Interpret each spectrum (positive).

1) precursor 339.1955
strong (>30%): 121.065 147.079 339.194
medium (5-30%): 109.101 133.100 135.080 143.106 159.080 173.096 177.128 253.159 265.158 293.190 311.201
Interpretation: Ion formula C22H27O3+; adduct and structure open. Class: Steroids and steroid derivatives. Confidence 1.00. Elutes at 3.1 min.
Peaks: m/z 339.194 precursor | m/z 311.201 C21H27O2+ | m/z 293.190 C21H25O+ | m/z 265.158 C19H21O+ | m/z 253.159 C18H21O+ | m/z 177.128 C12H17O+ | m/z 173.096 C12H13O+ | m/z 159.080 C11H11O+ | m/z 147.079 C10H11O+ | m/z 143.106 C8H15O2+ | m/z 135.080 C9H11O+ | m/z 133.100 C10H13+ | m/z 121.065 C8H9O+ | m/z 109.101 C8H13+

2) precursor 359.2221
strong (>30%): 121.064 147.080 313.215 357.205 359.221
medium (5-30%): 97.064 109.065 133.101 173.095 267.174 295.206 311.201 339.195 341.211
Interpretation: Ion formula C22H31O4+; adduct and structure open. Class: Steroids and steroid derivatives. Confidence 1.00. Elutes at 3.2 min.
Peaks: m/z 359.221 precursor | m/z 341.211 C22H29O3+ | m/z 313.215 C21H29O2+ | m/z 311.201 C21H27O2+ | m/z 295.206 C21H27O+ | m/z 267.174 C19H23O+ | m/z 173.095 C12H13O+ | m/z 147.080 C10H11O+ | m/z 133.101 C10H13+ | m/z 121.064 C8H9O+ | m/z 109.065 C7H9O+ | m/z 97.064 C6H9O+

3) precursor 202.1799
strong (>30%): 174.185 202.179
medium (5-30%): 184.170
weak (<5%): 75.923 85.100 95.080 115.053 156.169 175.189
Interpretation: Ion C11H24NO2+, likely [M+H]+ of C11H23NO2; structure open. Confidence 0.97. Elutes at 3.3 min.
Structure candidates for C11H23NO2 [M+H]+, most likely first: CCCCCCCCN(C=O)CCO (in silico): 0.18 | something else: 0.82
Peaks: m/z 202.179 precursor | m/z 184.170 C11H22NO+ | m/z 174.185 C10H24NO+

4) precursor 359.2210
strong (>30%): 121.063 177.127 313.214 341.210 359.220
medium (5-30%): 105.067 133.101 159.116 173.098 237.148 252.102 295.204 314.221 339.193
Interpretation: Ion formula C22H31O4+; adduct and structure open. Confidence 0.99. Elutes at 3.4 min.
Peaks: m/z 359.220 precursor | m/z 341.210 C22H29O3+ | m/z 314.221 C21H30O2+• | m/z 313.214 C21H29O2+ | m/z 295.204 C21H27O+ | m/z 237.148 C14H21O3+ | m/z 177.127 C12H17O+ | m/z 159.116 C12H15+ | m/z 133.101 C10H13+ | m/z 121.063 C8H9O+

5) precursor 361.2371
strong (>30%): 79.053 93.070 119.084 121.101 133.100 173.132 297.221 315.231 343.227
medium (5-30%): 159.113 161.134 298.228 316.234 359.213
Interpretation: Ion C22H33O4+, likely [M+H]+ of C22H32O4; structure open. Confidence 0.84. Elutes at 3.4 min.
Peaks: m/z 343.227 C22H31O3+ | m/z 315.231 C21H31O2+ | m/z 298.228 C21H30O+• | m/z 297.221 C21H29O+ | m/z 173.132 C13H17+ | m/z 133.100 C10H13+ | m/z 121.101 C9H13+ | m/z 119.084 C9H11+ | m/z 93.070 C7H9+ | m/z 79.053 C6H7+

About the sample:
Organism: Homo sapiens
Acquired on: maXis
Method: maXis QTOF LC-MS
Study: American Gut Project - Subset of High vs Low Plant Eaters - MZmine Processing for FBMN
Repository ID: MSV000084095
